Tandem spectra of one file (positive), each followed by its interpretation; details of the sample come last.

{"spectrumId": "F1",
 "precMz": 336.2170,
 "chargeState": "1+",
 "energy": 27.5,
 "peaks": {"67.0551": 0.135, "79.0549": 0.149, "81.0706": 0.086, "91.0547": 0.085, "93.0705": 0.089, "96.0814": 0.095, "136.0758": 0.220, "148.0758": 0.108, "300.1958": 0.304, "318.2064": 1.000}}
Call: Ion C19H30NO4+, likely [M+H]+ of C19H29NO4; structure open.
Assigned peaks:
  67.0551: C5H7+
  79.0549: C6H7+
  81.0706: C6H9+
  91.0547: C7H7+
  93.0705: C7H9+
  96.0814: C6H10N+
  136.0758: C8H10NO+
  148.0758: C9H10NO+
  300.1958: C19H26NO2+
  318.2064: C19H28NO3+

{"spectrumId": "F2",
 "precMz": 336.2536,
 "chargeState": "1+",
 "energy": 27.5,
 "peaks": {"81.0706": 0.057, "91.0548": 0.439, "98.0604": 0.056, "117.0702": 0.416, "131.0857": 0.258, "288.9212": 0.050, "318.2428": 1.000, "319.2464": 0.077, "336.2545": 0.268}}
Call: Ion C20H34NO3+, likely [M+H]+ of C20H33NO3; structure open.
Assigned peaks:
  81.0706: C6H9+
  91.0548: C7H7+
  98.0604: C5H8NO+
  117.0702: C9H9+
  131.0857: C10H11+
  318.2428: C20H32NO2+
  336.2545: C20H34NO3+ precursor

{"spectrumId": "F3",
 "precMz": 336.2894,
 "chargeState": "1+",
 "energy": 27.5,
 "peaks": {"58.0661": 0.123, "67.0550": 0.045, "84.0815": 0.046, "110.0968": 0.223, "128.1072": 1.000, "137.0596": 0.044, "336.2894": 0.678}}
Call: Ion C21H38NO2+, likely [M+H]+ of C21H37NO2; structure open.
Assigned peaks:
  58.0661: C3H8N+
  67.0550: C5H7+
  84.0815: C5H10N+
  110.0968: C7H12N+
  128.1072: C7H14NO+
  137.0596: C8H9O2+
  336.2894: C21H38NO2+ precursor

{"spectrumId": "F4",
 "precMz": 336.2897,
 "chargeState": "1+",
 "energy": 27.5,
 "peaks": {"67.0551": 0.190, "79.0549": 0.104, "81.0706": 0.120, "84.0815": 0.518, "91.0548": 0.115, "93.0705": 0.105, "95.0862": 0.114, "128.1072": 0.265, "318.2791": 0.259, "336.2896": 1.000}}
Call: Ion C21H38NO2+, likely [M+H]+ of C21H37NO2; structure open.
Assigned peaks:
  67.0551: C5H7+
  79.0549: C6H7+
  81.0706: C6H9+
  84.0815: C5H10N+
  91.0548: C7H7+
  93.0705: C7H9+
  95.0862: C7H11+
  128.1072: C7H14NO+
  318.2791: C21H36NO+
  336.2896: C21H38NO2+ precursor

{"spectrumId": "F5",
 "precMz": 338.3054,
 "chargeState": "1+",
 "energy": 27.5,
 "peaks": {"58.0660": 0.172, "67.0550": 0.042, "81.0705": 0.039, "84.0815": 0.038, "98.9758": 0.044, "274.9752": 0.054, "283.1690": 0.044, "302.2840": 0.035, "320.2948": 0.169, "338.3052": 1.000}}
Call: Ion C21H40NO2+, likely [M+H]+ of C21H39NO2; structure open.
Assigned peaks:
  58.0660: C3H8N+
  67.0550: C5H7+
  81.0705: C6H9+
  84.0815: C5H10N+
  302.2840: C21H36N+
  320.2948: C21H38NO+
  338.3052: C21H40NO2+ precursor

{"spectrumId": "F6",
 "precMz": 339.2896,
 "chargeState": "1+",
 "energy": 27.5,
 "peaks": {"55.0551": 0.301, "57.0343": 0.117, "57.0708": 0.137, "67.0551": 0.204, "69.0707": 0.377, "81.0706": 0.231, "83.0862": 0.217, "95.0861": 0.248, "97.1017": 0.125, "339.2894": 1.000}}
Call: Ion C21H39O3+, likely [M+H-H2O]+ of C21H40O4; structure open. Likely class: Glycerolipids.
Assigned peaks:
  55.0551: C4H7+
  57.0343: C3H5O+
  57.0708: C4H9+
  67.0551: C5H7+
  69.0707: C5H9+
  81.0706: C6H9+
  83.0862: C6H11+
  95.0861: C7H11+
  97.1017: C7H13+
  339.2894: C21H39O3+ precursor

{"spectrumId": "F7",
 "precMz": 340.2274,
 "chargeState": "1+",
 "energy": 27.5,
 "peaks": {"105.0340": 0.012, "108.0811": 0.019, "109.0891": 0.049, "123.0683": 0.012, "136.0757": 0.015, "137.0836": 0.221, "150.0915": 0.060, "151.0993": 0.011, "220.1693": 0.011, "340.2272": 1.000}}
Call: Ion C22H30NO2+, likely [M+H]+ of C22H29NO2; structure open.
Assigned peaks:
  105.0340: C7H5O+
  108.0811: C7H10N+
  136.0757: C8H10NO+
  137.0836: C8H11NO+•
  150.0915: C9H12NO+
  220.1693: C14H22NO+
  340.2272: C22H30NO2+ precursor

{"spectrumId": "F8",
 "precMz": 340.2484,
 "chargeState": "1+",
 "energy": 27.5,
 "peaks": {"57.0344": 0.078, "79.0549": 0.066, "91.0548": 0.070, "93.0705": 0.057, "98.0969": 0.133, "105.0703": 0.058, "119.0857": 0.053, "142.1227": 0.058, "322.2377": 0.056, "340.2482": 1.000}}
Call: Ion formula C19H34NO4+; adduct and structure open.
Assigned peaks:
  57.0344: C3H5O+
  79.0549: C6H7+
  91.0548: C7H7+
  93.0705: C7H9+
  98.0969: C6H12N+
  105.0703: C8H9+
  119.0857: C9H11+
  142.1227: C8H16NO+
  322.2377: C19H32NO3+
  340.2482: C19H34NO4+ precursor

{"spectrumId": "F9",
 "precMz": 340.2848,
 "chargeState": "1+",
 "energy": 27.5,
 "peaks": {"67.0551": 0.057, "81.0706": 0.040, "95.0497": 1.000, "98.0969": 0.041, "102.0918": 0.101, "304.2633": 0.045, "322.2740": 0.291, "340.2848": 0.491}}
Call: Ion formula C20H38NO3+; adduct and structure open.
Assigned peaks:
  67.0551: C5H7+
  81.0706: C6H9+
  95.0497: C6H7O+
  98.0969: C6H12N+
  102.0918: C5H12NO+
  304.2633: C20H34NO+
  322.2740: C20H36NO2+
  340.2848: C20H38NO3+ precursor

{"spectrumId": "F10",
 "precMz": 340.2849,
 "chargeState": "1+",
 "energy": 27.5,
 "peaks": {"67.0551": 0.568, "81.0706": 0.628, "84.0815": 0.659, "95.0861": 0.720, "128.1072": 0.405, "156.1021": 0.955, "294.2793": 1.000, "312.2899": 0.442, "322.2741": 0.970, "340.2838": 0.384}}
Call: Ion formula C20H38NO3+; adduct and structure open.
Assigned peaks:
  67.0551: C5H7+
  81.0706: C6H9+
  84.0815: C5H10N+
  95.0861: C7H11+
  128.1072: C7H14NO+
  156.1021: C8H14NO2+
  294.2793: C19H36NO+
  312.2899: C19H38NO2+
  322.2741: C20H36NO2+
  340.2838: C20H38NO3+ precursor

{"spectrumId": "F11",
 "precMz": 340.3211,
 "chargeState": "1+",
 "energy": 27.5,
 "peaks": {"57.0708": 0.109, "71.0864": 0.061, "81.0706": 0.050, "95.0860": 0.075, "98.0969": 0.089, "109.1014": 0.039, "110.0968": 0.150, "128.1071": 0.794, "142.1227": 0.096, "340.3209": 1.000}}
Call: Ion formula C21H42NO2+; adduct and structure open.
Assigned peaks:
  57.0708: C4H9+
  71.0864: C5H11+
  81.0706: C6H9+
  95.0860: C7H11+
  98.0969: C6H12N+
  109.1014: C8H13+
  110.0968: C7H12N+
  128.1071: C7H14NO+
  142.1227: C8H16NO+
  340.3209: C21H42NO2+ precursor

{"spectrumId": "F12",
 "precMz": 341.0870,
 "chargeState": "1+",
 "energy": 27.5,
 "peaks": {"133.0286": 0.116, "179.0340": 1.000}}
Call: C15H16O9, seen as [M+H]+. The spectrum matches Esculin, O=c1ccc2cc(OC3OC(CO)C(O)C(O)C3O)c(O)cc2o1 (MSI level 2). Ambiguous: Daphnin (O=c1ccc2ccc(OC3OC(CO)C(O)C(O)C3O)c(O)c2o1) fits too. Compound class: Phenylpropanoids and polyketides > Coumarins and derivatives.
Assigned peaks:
  133.0286: C8H5O2+
  179.0340: C9H7O4+

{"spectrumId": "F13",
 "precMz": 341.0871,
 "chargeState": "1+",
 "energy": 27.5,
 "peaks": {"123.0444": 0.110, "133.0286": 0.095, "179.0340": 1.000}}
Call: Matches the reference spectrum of Esculin. Formula C15H16O9, ion [M+H]+, structure O1C(CO)C(O)C(O)C(O)C1Oc1cc2ccc(=O)oc2cc1O. Alternative with the same formula: Cichoriin (O=c1ccc2cc(O)c(OC3OC(CO)C(O)C(O)C3O)cc2o1). Belongs to Phenylpropanoids and polyketides > Coumarins and derivatives.
Assigned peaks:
  123.0444: C7H7O2+
  133.0286: C8H5O2+
  179.0340: C9H7O4+

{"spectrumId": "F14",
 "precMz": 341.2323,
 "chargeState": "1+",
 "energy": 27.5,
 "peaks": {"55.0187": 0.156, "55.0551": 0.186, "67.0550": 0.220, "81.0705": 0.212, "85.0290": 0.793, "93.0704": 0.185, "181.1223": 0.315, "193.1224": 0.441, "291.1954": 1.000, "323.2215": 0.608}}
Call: Ion formula C19H33O5+; adduct and structure open.
Assigned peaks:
  55.0187: C3H3O+
  55.0551: C4H7+
  67.0550: C5H7+
  81.0705: C6H9+
  85.0290: C4H5O2+
  93.0704: C7H9+
  181.1223: C11H17O2+
  193.1224: C12H17O2+
  291.1954: C18H27O3+
  323.2215: C19H31O4+

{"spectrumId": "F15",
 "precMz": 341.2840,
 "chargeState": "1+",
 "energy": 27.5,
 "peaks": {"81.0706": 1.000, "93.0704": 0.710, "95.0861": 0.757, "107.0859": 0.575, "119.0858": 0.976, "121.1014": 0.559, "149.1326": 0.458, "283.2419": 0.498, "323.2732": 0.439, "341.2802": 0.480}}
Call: Ion formula C24H37O+; adduct and structure open.
Assigned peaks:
  81.0706: C6H9+
  93.0704: C7H9+
  95.0861: C7H11+
  107.0859: C8H11+
  119.0858: C9H11+
  121.1014: C9H13+
  149.1326: C11H17+
  283.2419: C21H31+
  323.2732: C24H35+
  341.2802: C24H37O+ precursor

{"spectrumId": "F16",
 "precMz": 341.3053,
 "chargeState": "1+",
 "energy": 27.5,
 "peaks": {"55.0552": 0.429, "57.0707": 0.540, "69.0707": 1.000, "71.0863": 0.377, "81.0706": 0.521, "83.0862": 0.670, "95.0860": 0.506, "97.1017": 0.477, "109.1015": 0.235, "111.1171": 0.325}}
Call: Ion formula C21H41O3+; adduct and structure open.
Assigned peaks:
  55.0552: C4H7+
  57.0707: C4H9+
  69.0707: C5H9+
  71.0863: C5H11+
  81.0706: C6H9+
  83.0862: C6H11+
  95.0860: C7H11+
  97.1017: C7H13+
  109.1015: C8H13+
  111.1171: C8H15+

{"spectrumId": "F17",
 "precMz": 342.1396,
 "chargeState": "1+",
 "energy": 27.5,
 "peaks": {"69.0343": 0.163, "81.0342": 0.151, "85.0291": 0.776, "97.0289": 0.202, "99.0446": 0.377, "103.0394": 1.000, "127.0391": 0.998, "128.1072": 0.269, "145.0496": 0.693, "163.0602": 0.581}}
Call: Ion formula C12H24NO10+; adduct and structure open.
Assigned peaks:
  69.0343: C4H5O+
  81.0342: C5H5O+
  85.0291: C4H5O2+
  97.0289: C5H5O2+
  99.0446: C5H7O2+
  103.0394: C4H7O3+
  127.0391: C6H7O3+
  145.0496: C6H9O4+
  163.0602: C6H11O5+

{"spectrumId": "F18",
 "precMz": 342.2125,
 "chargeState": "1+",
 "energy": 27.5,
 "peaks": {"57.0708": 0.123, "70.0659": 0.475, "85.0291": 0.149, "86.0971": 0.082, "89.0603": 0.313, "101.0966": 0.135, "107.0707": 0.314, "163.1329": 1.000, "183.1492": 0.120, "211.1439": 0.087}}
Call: Ion formula C14H32NO8+; adduct and structure open. Likely class: Organooxygen compounds.
Assigned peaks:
  57.0708: C4H9+
  85.0291: C4H5O2+
  89.0603: C4H9O2+
  101.0966: C6H13O+
  107.0707: C4H11O3+
  163.1329: C8H19O3+

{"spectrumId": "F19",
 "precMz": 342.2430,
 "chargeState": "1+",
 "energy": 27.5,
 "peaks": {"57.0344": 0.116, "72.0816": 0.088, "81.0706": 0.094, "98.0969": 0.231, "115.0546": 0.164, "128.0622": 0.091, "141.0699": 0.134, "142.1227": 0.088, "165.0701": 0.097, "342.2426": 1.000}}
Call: Ion C22H32NO2+, likely [M+H]+ of C22H31NO2; structure open.
Assigned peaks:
  57.0344: C3H5O+
  72.0816: C4H10N+
  81.0706: C6H9+
  98.0969: C6H12N+
  115.0546: C9H7+
  128.0622: C10H8+•
  141.0699: C11H9+
  142.1227: C8H16NO+
  165.0701: C13H9+
  342.2426: C22H32NO2+ precursor
Possible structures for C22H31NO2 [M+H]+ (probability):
  0.13 C=C1C2C=CC3C(C2)(C1O)C1CC2C4(C)CCC(O)C23C1N(CC)C4 (in silico)
  0.87 none of these

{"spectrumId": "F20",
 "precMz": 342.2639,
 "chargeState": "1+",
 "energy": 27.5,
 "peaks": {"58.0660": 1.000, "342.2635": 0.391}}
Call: Ion formula C19H36NO4+; adduct and structure open.
Assigned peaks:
  58.0660: C3H8N+
  342.2635: C19H36NO4+ precursor

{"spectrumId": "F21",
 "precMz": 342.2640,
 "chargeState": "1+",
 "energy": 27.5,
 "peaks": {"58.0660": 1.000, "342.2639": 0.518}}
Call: Ion formula C19H36NO4+; adduct and structure open.
Assigned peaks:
  58.0660: C3H8N+
  342.2639: C19H36NO4+ precursor

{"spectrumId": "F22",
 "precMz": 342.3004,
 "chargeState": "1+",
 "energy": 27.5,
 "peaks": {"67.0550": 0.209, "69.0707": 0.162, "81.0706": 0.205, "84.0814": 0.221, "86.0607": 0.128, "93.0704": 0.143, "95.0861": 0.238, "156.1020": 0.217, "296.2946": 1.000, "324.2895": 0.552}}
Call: Ion formula C20H40NO3+; adduct and structure open.
Assigned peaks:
  67.0550: C5H7+
  69.0707: C5H9+
  81.0706: C6H9+
  84.0814: C5H10N+
  86.0607: C4H8NO+
  93.0704: C7H9+
  95.0861: C7H11+
  156.1020: C8H14NO2+
  296.2946: C19H38NO+
  324.2895: C20H38NO2+

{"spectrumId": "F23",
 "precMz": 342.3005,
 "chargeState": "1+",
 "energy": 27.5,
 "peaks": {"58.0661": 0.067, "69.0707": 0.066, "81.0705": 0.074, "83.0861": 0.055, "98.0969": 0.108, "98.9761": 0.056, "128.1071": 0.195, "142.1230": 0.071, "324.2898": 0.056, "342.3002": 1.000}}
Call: Ion formula C20H40NO3+; adduct and structure open.
Assigned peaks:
  58.0661: C3H8N+
  69.0707: C5H9+
  81.0705: C6H9+
  83.0861: C6H11+
  98.0969: C6H12N+
  128.1071: C7H14NO+
  142.1230: C8H16NO+
  324.2898: C20H38NO2+
  342.3002: C20H40NO3+ precursor

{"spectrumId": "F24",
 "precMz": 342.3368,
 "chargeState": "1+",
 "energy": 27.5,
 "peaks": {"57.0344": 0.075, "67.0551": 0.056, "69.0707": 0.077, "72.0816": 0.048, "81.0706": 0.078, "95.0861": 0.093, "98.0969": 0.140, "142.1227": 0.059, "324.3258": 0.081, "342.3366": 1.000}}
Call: Ion formula C21H44NO2+; adduct and structure open.
Assigned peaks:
  57.0344: C3H5O+
  67.0551: C5H7+
  69.0707: C5H9+
  72.0816: C4H10N+
  81.0706: C6H9+
  95.0861: C7H11+
  98.0969: C6H12N+
  142.1227: C8H16NO+
  324.3258: C21H42NO+
  342.3366: C21H44NO2+ precursor

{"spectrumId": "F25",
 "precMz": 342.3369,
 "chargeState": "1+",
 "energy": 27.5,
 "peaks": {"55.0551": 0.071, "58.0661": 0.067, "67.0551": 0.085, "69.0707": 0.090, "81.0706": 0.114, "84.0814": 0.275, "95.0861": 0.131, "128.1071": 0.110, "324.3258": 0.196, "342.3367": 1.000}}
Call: Ion formula C21H44NO2+; adduct and structure open.
Assigned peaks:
  55.0551: C4H7+
  58.0661: C3H8N+
  67.0551: C5H7+
  69.0707: C5H9+
  81.0706: C6H9+
  84.0814: C5H10N+
  95.0861: C7H11+
  128.1071: C7H14NO+
  324.3258: C21H42NO+
  342.3367: C21H44NO2+ precursor

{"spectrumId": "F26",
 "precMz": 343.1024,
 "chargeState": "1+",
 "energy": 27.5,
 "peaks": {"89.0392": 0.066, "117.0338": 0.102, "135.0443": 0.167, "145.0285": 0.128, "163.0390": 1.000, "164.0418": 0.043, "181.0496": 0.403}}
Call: Ion formula C15H19O9+; adduct and structure open. Likely class: Cinnamic acids and derivatives.
Assigned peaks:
  89.0392: C7H5+
  117.0338: C8H5O+
  135.0443: C8H7O2+
  145.0285: C9H5O2+
  163.0390: C9H7O3+
  181.0496: C9H9O4+

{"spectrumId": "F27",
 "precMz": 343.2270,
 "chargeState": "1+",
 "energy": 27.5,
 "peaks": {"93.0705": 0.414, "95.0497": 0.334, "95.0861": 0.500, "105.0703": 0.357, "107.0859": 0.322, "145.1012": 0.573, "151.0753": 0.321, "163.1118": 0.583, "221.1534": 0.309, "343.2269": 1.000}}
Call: Precursor ion composition C22H31O3+; no structure assigned.
Assigned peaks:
  93.0705: C7H9+
  95.0497: C6H7O+
  95.0861: C7H11+
  105.0703: C8H9+
  107.0859: C8H11+
  145.1012: C11H13+
  151.0753: C9H11O2+
  163.1118: C11H15O+
  221.1534: C14H21O2+
  343.2269: C22H31O3+ precursor

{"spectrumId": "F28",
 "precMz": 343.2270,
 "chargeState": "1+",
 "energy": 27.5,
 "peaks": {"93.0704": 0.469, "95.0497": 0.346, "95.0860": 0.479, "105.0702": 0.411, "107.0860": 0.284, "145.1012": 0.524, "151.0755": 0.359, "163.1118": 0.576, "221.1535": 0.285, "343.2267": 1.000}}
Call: Ion formula C22H31O3+; adduct and structure open.
Assigned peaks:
  93.0704: C7H9+
  95.0497: C6H7O+
  95.0860: C7H11+
  105.0702: C8H9+
  107.0860: C8H11+
  145.1012: C11H13+
  151.0755: C9H11O2+
  163.1118: C11H15O+
  221.1535: C14H21O2+
  343.2267: C22H31O3+ precursor

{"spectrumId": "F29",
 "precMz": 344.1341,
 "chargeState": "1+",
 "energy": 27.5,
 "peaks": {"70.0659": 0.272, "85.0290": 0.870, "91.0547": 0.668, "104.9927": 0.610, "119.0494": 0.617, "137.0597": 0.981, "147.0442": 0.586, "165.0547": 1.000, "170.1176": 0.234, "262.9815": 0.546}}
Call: Ion formula C15H22NO8+; adduct and structure open.
Assigned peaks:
  85.0290: C4H5O2+
  91.0547: C7H7+
  119.0494: C8H7O+
  137.0597: C8H9O2+
  147.0442: C9H7O2+
  165.0547: C9H9O3+
  170.1176: C9H16NO2+

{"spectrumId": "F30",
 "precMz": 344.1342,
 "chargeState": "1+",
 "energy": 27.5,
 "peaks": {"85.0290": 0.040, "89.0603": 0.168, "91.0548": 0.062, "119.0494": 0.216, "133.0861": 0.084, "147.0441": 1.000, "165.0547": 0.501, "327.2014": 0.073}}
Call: [M+NH4]+ of C15H18O8. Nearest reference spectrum 3-[4-[(2S,3R,4S,5S,6R)-3,4,5-trihydroxy-6-(hydroxymethyl)oxan-2-yl]oxyphenyl]prop-2-enoic acid, O=C(O)C=Cc1ccc(OC2OC(CO)C(O)C(O)C2O)cc1; the fit is partial, so an isomer is as likely. Belongs to Organic oxygen compounds / Organooxygen compounds.
Assigned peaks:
  85.0290: C4H5O2+
  89.0603: C4H9O2+
  119.0494: C8H7O+
  133.0861: C6H13O3+
  147.0441: C9H7O2+
  165.0547: C9H9O3+

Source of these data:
Organism listed for the study: Pinellia ternata
Mass spectrometer: Q Exactive
Study: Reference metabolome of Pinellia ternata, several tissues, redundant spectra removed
